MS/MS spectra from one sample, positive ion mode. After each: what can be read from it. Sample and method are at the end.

Scan(id="S1", charge="1+", precursor_mz=207.1379, mzs=[79.0546, 84.9599, 91.0544, 93.0701, 105.0696, 115.9644, 143.9966, 147.1169, 171.1164, 207.1383], intensities=[288, 860, 261, 812, 309, 240, 230, 1000, 323, 455], ion=["C6H7+", "", "C7H7+", "C7H9+", "C8H9+", "", "", "C11H15+ loss of C2H4O2", "C13H15+ loss of 2 H2O", "C13H19O2+ (precursor)"])
Interpretation: Composition C13H19O2+; not identified further. (p = 1.00). RT 4.9 min.

Scan(id="S2", charge="1+", precursor_mz=173.1172, mzs=[57.0341, 67.0546, 71.0495, 81.0701, 83.0857, 99.0442, 109.1013, 131.0856, 149.9407, 150.0144], intensities=[105, 828, 345, 102, 88, 143, 1000, 141, 90, 95], ion=["C3H5O+", "C5H7+", "C4H7O+", "C6H9+ loss of C3H8O3", "C6H11+ loss of C3H6O3", "C5H7O2+ loss of C4H10O", "C8H13+ loss of CH2O2 + H2O", "", "", ""])
Interpretation: Composition C9H17O3+; not identified further. (p = 1.00). RT 5.7 min.

Scan(id="S3", charge="1+", precursor_mz=269.1743, mzs=[67.0546, 79.0544, 81.0701, 93.0700, 95.0854, 107.0856, 121.1013, 149.1325, 159.1172, 269.1751], intensities=[772, 320, 1000, 837, 283, 426, 324, 632, 426, 699], ion=["C5H7+", "C6H7+", "C6H9+", "C7H9+", "C7H11+", "C8H11+", "C9H13+", "C11H17+", "C12H15+", "C15H25O4+ (precursor)"])
Interpretation: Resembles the [M+H-H2O]+ spectrum of Dodecanedioic acid (O=C(O)CCCCCCCCCCC(=O)O, m/z 213.1485); the precursor differs by +C3H4O. (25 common, 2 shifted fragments) That gives C15H25O4+. The link is tentative. RT 4.6 min.

Scan(id="S4", charge="1+", precursor_mz=258.1485, mzs=[81.0701, 95.0856, 118.0653, 130.0654, 145.0523, 170.0965, 212.1439, 240.1385, 241.1412, 258.1489], intensities=[81, 57, 80, 100, 51, 94, 133, 1000, 71, 466], ion=["C6H9+", "C7H11+", "C8H8N+", "C9H8N+", "", "C12H12N+ loss of C4H8O2", "C15H18N+ loss of CH2O2", "C16H18NO+ loss of H2O", "", "C16H20NO2+ (precursor)"])
Interpretation: Ion C16H20NO2+, likely [M+H]+ of C16H19NO2; structure open. (p = 0.82). RT 4.9 min.

Scan(id="S5", charge="1+", precursor_mz=283.2050, mzs=[155.0858, 157.1014, 169.1016, 171.1175, 181.1010, 185.1322, 195.1170, 209.1326, 265.1961, 283.2057], intensities=[92, 90, 245, 102, 171, 80, 91, 81, 195, 1000], ion=["C12H11+", "C12H13+", "C13H13+", "C13H15+", "C14H13+", "C14H17+ loss of C6H10O", "C15H15+ loss of C5H12O", "C16H17+ loss of C4H10O", "C20H25+ loss of H2O", "C20H27O+ (precursor)"])
Interpretation: Composition C20H27O+; not identified further. (p = 1.00). RT 5.3 min.

Scan(id="S6", charge="1+", precursor_mz=133.1011, mzs=[67.0547, 79.0545, 89.0021, 91.0543, 92.0575, 105.0700, 106.0731, 115.9640, 131.0857, 133.1012], intensities=[67, 113, 104, 1000, 62, 862, 52, 60, 56, 937], ion=["C5H7+ loss of C5H6", "C6H7+ loss of C4H6", "", "C7H7+ loss of C3H6", "", "C8H9+ loss of C2H4", "", "", "", "C10H13+ (precursor)"])
Interpretation: Composition C10H13+; not identified further. (p = 1.00). RT 5.7 min.

Scan(id="S7", charge="1+", precursor_mz=133.1011, mzs=[72.9375, 74.9377, 79.0545, 89.0017, 91.0543, 92.9005, 105.0700, 106.0735, 131.0854, 133.1013], intensities=[29, 40, 41, 35, 584, 77, 1000, 40, 32, 780], ion=["", "", "C6H7+ loss of C4H6", "", "C7H7+ loss of C3H6", "", "C8H9+ loss of C2H4", "", "", "C10H13+ (precursor)"])
Interpretation: Composition C10H13+; not identified further. (p = 1.00). RT 4.7 min.

Scan(id="S8", charge="1+", precursor_mz=347.2212, mzs=[71.0858, 79.0547, 91.0544, 107.0492, 143.0856, 185.0966, 217.1228, 297.1859, 329.2103, 347.2226], intensities=[332, 385, 278, 352, 651, 297, 1000, 292, 700, 780], ion=["C5H11+", "C6H7+", "C7H7+", "C7H7O+", "C11H11+", "C13H13O+", "C14H17O2+", "C20H25O2+ loss of CH6O2", "C21H29O3+ loss of H2O", "C21H31O4+ (precursor)"])
Interpretation: Composition C21H31O4+; not identified further. (p = 0.99). RT 4.7 min.
Ranked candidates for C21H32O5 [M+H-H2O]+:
  24% CCCCCC(=O)C=CC1C(O)CC(=O)C1CC=CCCCC(=O)OC
  76% not listed

Scan(id="S9", charge="1+", precursor_mz=516.3080, mzs=[60.0723, 86.0966, 104.1070, 105.0696, 124.9990, 184.0734, 416.4548], intensities=[35, 263, 801, 41, 45, 1000, 39], ion=["", "C5H12N+", "C5H14NO+", "C8H9+", "C2H6O4P+", "C5H15NO4P+", ""])
Interpretation: Fragments are those of a lysophosphatidylcholine. Mass fits LPC 18:4, C26H46NO7P, as [M+H]+. Double-bond position and branching are not determined. RT 4.6 min.

Scan(id="S10", charge="1+", precursor_mz=494.2875, mzs=[67.0547, 81.0702, 95.0855, 109.1013, 169.1582, 183.1380, 251.2374, 279.2327, 353.2689, 433.2337], intensities=[191, 269, 320, 280, 251, 527, 288, 378, 1000, 147], ion=["C5H7+", "C6H9+", "C7H11+", "C8H13+", "C11H21O+", "C11H19O2+", "C17H31O+", "C18H31O2+", "C21H37O4+", "C21H38O7P+ loss of C2H7NO"])
Interpretation: Composition C23H45NO8P+; not identified further. (p = 0.99). RT 5.3 min.

Scan(id="S11", charge="1+", precursor_mz=271.1687, mzs=[84.9599, 135.0807, 159.0806, 160.0841, 173.0963, 185.0966, 192.9109, 248.9013, 253.1585, 271.1689], intensities=[98, 104, 1000, 98, 120, 73, 87, 99, 84, 342], ion=["", "C9H11O+", "C11H11O+", "", "C12H13O+ loss of C6H10O", "C13H13O+ loss of C5H10O", "", "", "C18H21O+ loss of H2O", "C18H23O2+ (precursor)"])
Interpretation: Composition C18H23O2+; not identified further. (p = 1.00). RT 4.9 min.
Ranked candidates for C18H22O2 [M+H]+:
  12% CC12CCC3=C4CCC(=O)C=C4C=CC3C1CCC2O
  4% CC12CCCC1C1C(=O)CC3=CC(=O)CCC3=C1CC2
  84% not listed

Scan(id="S12", charge="1+", precursor_mz=159.1168, mzs=[76.9333, 91.0543, 102.0914, 105.0701, 117.0699, 117.9596, 131.0857, 135.9696, 144.0934, 159.1170], intensities=[96, 84, 56, 97, 630, 249, 473, 51, 56, 1000], ion=["", "C7H7+ loss of C5H8", "", "C8H9+ loss of C4H6", "C9H9+ loss of C3H6", "", "C10H11+ loss of C2H4", "", "", "C12H15+ (precursor)"])
Interpretation: Composition C12H15+; not identified further. (p = 0.96). RT 4.9 min.

Scan(id="S13", charge="1+", precursor_mz=245.1533, mzs=[84.9596, 105.0700, 117.0700, 129.0699, 143.0854, 157.1013, 171.0811, 185.1328, 227.1441, 245.1540], intensities=[86, 115, 194, 88, 205, 119, 81, 95, 108, 1000], ion=["", "C8H9+", "C9H9+", "C10H9+", "C11H11+", "C12H13+ loss of C4H8O2", "C12H11O+ loss of C4H10O", "C14H17+ loss of C2H4O2", "C16H19O+ loss of H2O", "C16H21O2+ (precursor)"])
Interpretation: Composition C16H21O2+; not identified further. Likely class: Fatty Acyls. (p = 1.00). RT 4.6 min.

Scan(id="S14", charge="1+", precursor_mz=369.2271, mzs=[67.0547, 81.0701, 93.0700, 95.0858, 109.1013, 119.0855, 137.0963, 155.1067, 163.0752, 308.2581], intensities=[393, 360, 380, 727, 408, 397, 344, 1000, 927, 360], ion=["C5H7+", "C6H9+", "C7H9+", "C7H11+", "C8H13+", "C9H11+", "C9H13O+", "C9H15O2+", "C10H11O2+", ""])
Interpretation: Best ion formula, uncertain: C20H33O6+. (p = 0.80). RT 4.7 min.

Scan(id="S15", charge="1+", precursor_mz=335.2204, mzs=[67.0546, 69.0702, 79.0544, 81.0701, 93.0699, 95.0856, 105.0698, 129.0547, 151.1117, 335.2197], intensities=[192, 149, 187, 173, 188, 165, 153, 180, 169, 1000], ion=["C5H7+", "C5H9+", "C6H7+", "C6H9+", "C7H9+", "C7H11+", "C8H9+", "C6H9O3+", "", "C20H31O4+ (precursor)"])
Interpretation: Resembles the [M+H]+ spectrum of Trestolone (CC1CC2=CC(=O)CCC2C2CCC3(C)C(O)CCC3C12, m/z 289.2162); the precursor differs by +CH2O2. (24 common, 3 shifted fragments) Ion C20H31O4+, neutral C20H30O4. Treat the relationship as a lead only. RT 5.2 min.

Scan(id="S16", charge="1+", precursor_mz=211.1327, mzs=[67.0547, 79.0545, 81.0337, 81.0701, 83.0493, 83.0857, 91.0545, 95.0493, 175.1113, 193.1227], intensities=[225, 219, 1000, 330, 454, 467, 272, 359, 240, 451], ion=["C5H7+", "C6H7+", "C5H5O+", "C6H9+", "C5H7O+", "C6H11+", "C7H7+", "C6H7O+", "C12H15O+ loss of 2 H2O", "C12H17O2+ loss of H2O"])
Interpretation: Composition C12H19O3+; not identified further. (p = 1.00). RT 4.6 min.

Scan(id="S17", charge="1+", precursor_mz=311.2209, mzs=[67.0547, 71.0858, 95.0855, 109.1012, 119.0858, 133.1012, 137.0960, 151.1116, 155.1066, 293.2108], intensities=[338, 375, 907, 306, 303, 302, 335, 402, 1000, 965], ion=["C5H7+", "C5H11+", "C7H11+", "C8H13+", "C9H11+", "C10H13+", "C9H13O+", "C10H15O+", "C9H15O2+", "C18H29O3+ loss of H2O"])
Interpretation: Composition C18H31O4+; not identified further. (p = 1.00). RT 5.3 min.

Scan(id="S18", charge="1+", precursor_mz=251.2003, mzs=[67.0546, 81.0700, 93.0701, 95.0856, 107.0855, 109.1013, 121.1012, 123.1170, 135.1166, 251.2009], intensities=[832, 1000, 334, 710, 291, 366, 443, 279, 368, 603], ion=["C5H7+", "C6H9+", "C7H9+", "C7H11+", "C8H11+", "C8H13+", "C9H13+", "C9H15+", "C10H15+", "C16H27O2+ (precursor)"])
Interpretation: Composition C16H27O2+; not identified further. (p = 1.00). RT 5.4 min.

Scan(id="S19", charge="1+", precursor_mz=293.2106, mzs=[81.0701, 95.0493, 95.0856, 107.0853, 149.0963, 151.1122, 163.1119, 223.1336, 275.2015, 293.2104], intensities=[199, 566, 286, 196, 264, 207, 272, 239, 395, 1000], ion=["C6H9+", "C6H7O+", "C7H11+", "C8H11+", "C10H13O+", "C10H15O+", "C11H15O+", "C13H19O3+ loss of C5H10", "C18H27O2+ loss of H2O", "C18H29O3+ (precursor)"])
Interpretation: Composition C18H29O3+; not identified further. (p = 1.00). RT 5.0 min.

Scan(id="S20", charge="1+", precursor_mz=354.2636, mzs=[71.0857, 79.0544, 93.0700, 95.0857, 105.0700, 119.0856, 276.2310, 277.2161, 294.2426, 336.2549], intensities=[83, 75, 170, 99, 76, 70, 301, 262, 1000, 73], ion=["C5H11+", "C6H7+", "C7H9+", "C7H11+", "C8H9+", "C9H11+", "", "C18H29O2+ loss of C2H7NO2", "C18H32NO2+ loss of C2H4O2", "C20H34NO3+ loss of H2O"])
Interpretation: Composition C20H36NO4+; not identified further. (p = 1.00). RT 4.7 min.

Scan(id="S21", charge="1+", precursor_mz=404.3004, mzs=[71.0858, 97.1013, 99.0806, 125.0963, 140.1435, 189.1122, 227.1279, 229.1430, 277.2155, 286.2014], intensities=[733, 590, 637, 750, 1000, 511, 585, 504, 399, 488], ion=["C5H11+", "C7H13+", "C6H11O+", "C8H13O+", "C9H18N+", "C9H17O4+", "", "C12H21O4+", "C18H29O2+", "C15H28NO4+"])
Interpretation: Best ion formula, uncertain: C21H42NO6+. (p = 0.75). RT 5.2 min.

Scan(id="S22", charge="1+", precursor_mz=253.1434, mzs=[67.0546, 79.0544, 81.0701, 91.0543, 105.0698, 107.0858, 109.1013, 133.1013, 151.1118, 253.1432], intensities=[113, 76, 149, 193, 91, 122, 260, 398, 269, 1000], ion=["C5H7+", "C6H7+", "C6H9+", "C7H7+", "C8H9+", "C8H11+", "C8H13+", "C10H13+", "C10H15O+", "C14H21O4+ (precursor)"])
Interpretation: Composition C14H21O4+; not identified further. (p = 0.99). RT 5.7 min.

Scan(id="S23", charge="1+", precursor_mz=171.1017, mzs=[55.0548, 72.0447, 79.0543, 83.0857, 89.0710, 97.1012, 107.0854, 125.0962, 130.9666, 148.9773], intensities=[1000, 275, 186, 623, 450, 881, 194, 196, 275, 399], ion=["C4H7+", "", "C6H7+ loss of C3H8O3", "C6H11+ loss of C3H4O3", "", "C7H13+ loss of C2H2O3", "C8H11+ loss of CH2O2 + H2O", "C8H13O+ loss of CH2O2", "", ""])
Interpretation: Composition C9H15O3+; not identified further. (p = 1.00). RT 5.4 min.

Scan(id="S24", charge="1+", precursor_mz=331.2266, mzs=[71.0496, 71.0860, 101.0598, 109.0285, 113.0596, 129.0547, 141.0545, 201.1273, 299.2005, 331.2274], intensities=[605, 504, 648, 373, 448, 500, 359, 461, 585, 1000], ion=["C4H7O+", "C5H11+", "C5H9O2+", "C6H5O2+", "C6H9O2+", "C6H9O3+", "C7H9O3+", "C14H17O+", "C20H27O2+ loss of CH4O", "C21H31O3+ (precursor)"])
Interpretation: Composition C21H31O3+; not identified further. (p = 1.00). RT 5.5 min.

Scan(id="S25", charge="1+", precursor_mz=271.1536, mzs=[67.0546, 81.0701, 84.9598, 105.0699, 107.0853, 109.1012, 133.1013, 151.1118, 248.9001, 271.1497], intensities=[249, 322, 190, 195, 263, 614, 1000, 562, 185, 333], ion=["C5H7+", "C6H9+", "", "C8H9+", "C8H11+", "C8H13+", "C10H13+", "C10H15O+", "", ""])
Interpretation: Composition C14H23O5+; not identified further. (p = 0.98). RT 5.8 min.

Scan(id="S26", charge="1+", precursor_mz=325.2368, mzs=[55.0184, 55.0548, 67.0546, 81.0701, 83.0857, 95.0857, 107.0851, 111.0805, 121.1012, 149.0959], intensities=[333, 135, 57, 55, 164, 54, 50, 1000, 126, 133], ion=["C3H3O+", "C4H7+", "C5H7+", "C6H9+", "C6H11+", "C7H11+", "C8H11+", "C7H11O+", "C9H13+", "C10H13O+"])
Interpretation: Composition C19H33O4+; not identified further. (p = 0.95). RT 5.0 min.

Scan(id="S27", charge="1+", precursor_mz=201.1272, mzs=[91.0543, 117.0699, 119.0860, 131.0857, 145.0652, 145.1010, 157.1011, 159.1168, 183.1172, 201.1277], intensities=[57, 230, 55, 254, 60, 147, 184, 109, 60, 1000], ion=["C7H7+", "C9H9+ loss of C5H8O", "C9H11+ loss of C5H6O", "C10H11+ loss of C4H6O", "C10H9O+ loss of C4H8", "C11H13+ loss of C3H4O", "C12H13+ loss of C2H4O", "C12H15+ loss of C2H2O", "C14H15+ loss of H2O", "C14H17O+ (precursor)"])
Interpretation: Composition C14H17O+; not identified further. (p = 1.00). RT 5.3 min.

Scan(id="S28", charge="1+", precursor_mz=309.2419, mzs=[67.0547, 71.0860, 81.0701, 93.0701, 95.0855, 99.0806, 109.1014, 125.0963, 193.1221, 277.2161], intensities=[462, 458, 577, 411, 510, 542, 463, 409, 531, 1000], ion=["C5H7+", "C5H11+", "C6H9+", "C7H9+", "C7H11+", "C6H11O+", "C8H13+", "C8H13O+", "", "C18H29O2+ loss of CH4O"])
Interpretation: Level 3: related to FA 18:3;O, with +CH2 (+14.0157 Da). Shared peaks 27, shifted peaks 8. Likely C19H32O3, observed as [M+H]+. Most simply one more CH2 (methylated form or homolog), position undetermined. The scaffold is a hypothesis. RT 5.7 min.

Scan(id="S29", charge="1+", precursor_mz=233.1533, mzs=[84.9598, 91.0543, 119.0857, 131.0855, 149.0600, 158.9281, 204.9330, 205.1227, 215.1443, 233.1540], intensities=[416, 234, 126, 146, 1000, 289, 135, 463, 153, 730], ion=["", "C7H7+", "C9H11+", "C10H11+", "C9H9O2+ loss of C6H12", "", "", "C13H17O2+ loss of C2H4", "", "C15H21O2+ (precursor)"])
Interpretation: Composition C15H21O2+; not identified further. (p = 0.99). RT 4.6 min.

Scan(id="S30", charge="1+", precursor_mz=360.2738, mzs=[60.0812, 81.0704, 85.0285, 144.1018, 145.0497, 151.8871, 176.2033, 316.8626, 342.1717, 360.2746], intensities=[133, 44, 1000, 29, 155, 30, 28, 29, 30, 605], ion=["C3H10N+", "C6H9+", "C4H5O2+", "", "C6H9O4+", "", "", "", "", "C19H38NO5+ (precursor)"])
Interpretation: Level 3: CAR 12:0;O | C19H37NO5 | [M+H]+. RT 4.7 min.

Scan(id="S31", charge="1+", precursor_mz=231.2107, mzs=[84.9597, 93.0701, 95.0855, 105.0700, 133.1012, 147.1175, 161.1324, 174.8998, 192.9111, 231.2108], intensities=[314, 197, 201, 237, 355, 322, 304, 189, 312, 1000], ion=["", "C7H9+", "C7H11+", "C8H9+", "C10H13+ loss of C7H14", "C11H15+ loss of C6H12", "C12H17+ loss of C5H10", "", "", "C17H27+ (precursor)"])
Interpretation: Composition C17H27+; not identified further. (p = 0.97). RT 5.7 min.

Scan(id="S32", charge="1+", precursor_mz=289.1794, mzs=[57.0340, 93.0702, 105.0700, 119.0857, 131.0855, 135.0804, 159.0807, 233.1535, 271.1690, 289.1797], intensities=[166, 109, 103, 193, 105, 128, 400, 117, 211, 1000], ion=["C3H5O+", "C7H9+", "C8H9+", "C9H11+", "C10H11+", "C9H11O+", "C11H11O+", "C15H21O2+ loss of C3H4O", "C18H23O2+ loss of H2O", "C18H25O3+ (precursor)"])
Interpretation: Composition C18H25O3+; not identified further. (p = 1.00). RT 4.9 min.

Scan(id="S33", charge="1+", precursor_mz=249.2212, mzs=[67.0546, 81.0701, 93.0699, 95.0858, 107.0855, 109.1013, 121.1013, 133.1012, 231.2116, 249.2212], intensities=[174, 384, 194, 270, 213, 158, 178, 189, 161, 1000], ion=["C5H7+", "C6H9+", "C7H9+", "C7H11+", "C8H11+", "C8H13+", "C9H13+", "C10H13+", "C17H27+ loss of H2O", "C17H29O+ (precursor)"])
Interpretation: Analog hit: FA 16:1 | [M+H-H2O]+ | delta +12.0000 | +C. 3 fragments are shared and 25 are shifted. Ion formula C17H29O+. The scaffold is a hypothesis. RT 5.1 min.

Scan(id="S34", charge="1+", precursor_mz=225.1488, mzs=[55.0547, 81.0337, 83.0857, 91.0543, 95.0491, 105.0699, 119.0852, 147.1166, 157.1020, 193.1223], intensities=[247, 1000, 510, 510, 470, 296, 248, 399, 271, 823], ion=["C4H7+", "C5H5O+", "C6H11+", "C7H7+", "C6H7O+", "C8H9+", "C9H11+", "C11H15+ loss of C2H6O3", "C12H13+ loss of CH8O3", "C12H17O2+ loss of CH4O"])
Interpretation: Ion C13H21O3+, likely [M+H]+ of C13H20O3; structure open. (p = 0.97). RT 5.5 min.
Ranked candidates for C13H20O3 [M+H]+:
  28% methyl 8-(furan-2-yl)octanoate, COC(=O)CCCCCCCc1ccco1
  4% 1-(furan-2-yl)-6-methoxy-6-methylheptan-3-one, COC(C)(C)CCC(=O)CCc1ccco1
  68% not listed

Scan(id="S35", charge="1+", precursor_mz=520.3400, mzs=[60.0812, 86.0967, 104.1070, 125.0000, 184.0735, 185.0764, 388.3356, 486.5735, 518.5720, 520.3400], intensities=[50, 242, 994, 46, 1000, 33, 32, 28, 31, 104], ion=["C3H10N+", "C5H12N+", "C5H14NO+", "C2H6O4P+", "C5H15NO4P+", "", "", "", "", "C26H51NO7P+ (precursor)"])
Interpretation: [M+H]+ of LPC 18:2, C26H50NO7P (rule-based lipid annotation). Double-bond position and branching are not determined. RT 5.3 min.

Scan(id="S36", charge="1+", precursor_mz=502.2925, mzs=[60.0813, 86.0965, 104.1071, 124.9999, 161.0392, 184.0734, 382.3573, 502.2897], intensities=[46, 269, 958, 91, 21, 1000, 24, 33], ion=["C3H10N+", "C5H12N+", "C5H14NO+", "C2H6O4P+", "", "C5H15NO4P+", "", "C25H45NO7P+ (precursor)"])
Interpretation: [M+H]+ of LPC 17:4, C25H44NO7P (rule-based lipid annotation). RT 4.6 min.

Scan(id="S37", charge="1+", precursor_mz=193.1223, mzs=[81.0337, 91.0542, 93.0700, 95.0493, 105.0700, 119.0857, 133.1011, 135.0441, 147.1168, 193.1226], intensities=[1000, 291, 265, 448, 240, 252, 472, 620, 249, 419], ion=["C5H5O+", "C7H7+", "C7H9+", "C6H7O+ loss of C6H10O", "C8H9+ loss of C4H8O2", "C9H11+ loss of C3H6O2", "C10H13+ loss of C2H4O2", "C8H7O2+ loss of C4H10", "C11H15+ loss of CH2O2", "C12H17O2+ (precursor)"])
Interpretation: Composition C12H17O2+; not identified further. May be an in-source fragment. (p = 0.98) Possibly an in-source product of S34. RT 5.4 min.

Scan(id="S38", charge="1+", precursor_mz=319.1536, mzs=[109.0646, 135.0804, 197.0809, 205.0860, 235.0968, 237.1119, 245.1168, 261.1120, 291.1227, 319.1551], intensities=[265, 812, 1000, 188, 343, 518, 311, 498, 210, 336], ion=["C7H9O+", "C9H11O+", "C10H13O4+", "C12H13O3+", "C13H15O4+ loss of C5H8O", "C13H17O4+ loss of C5H6O", "C15H17O3+ loss of C3H6O2", "C15H17O4+ loss of C3H6O", "C16H19O5+ loss of C2H4", "C18H23O5+ (precursor)"])
Interpretation: Ion C18H23O5+, likely [M+H]+ of C18H22O5; structure open. (p = 0.76). RT 5.2 min.

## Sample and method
Species: Mus musculus
Acquired on: Q Exactive
Preparation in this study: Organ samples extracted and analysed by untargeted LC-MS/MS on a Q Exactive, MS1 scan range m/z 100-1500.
Sex: female
Material: heart
Title: ABX 3D Mouse Plates 22-28
Tags: 3DMouse
Repository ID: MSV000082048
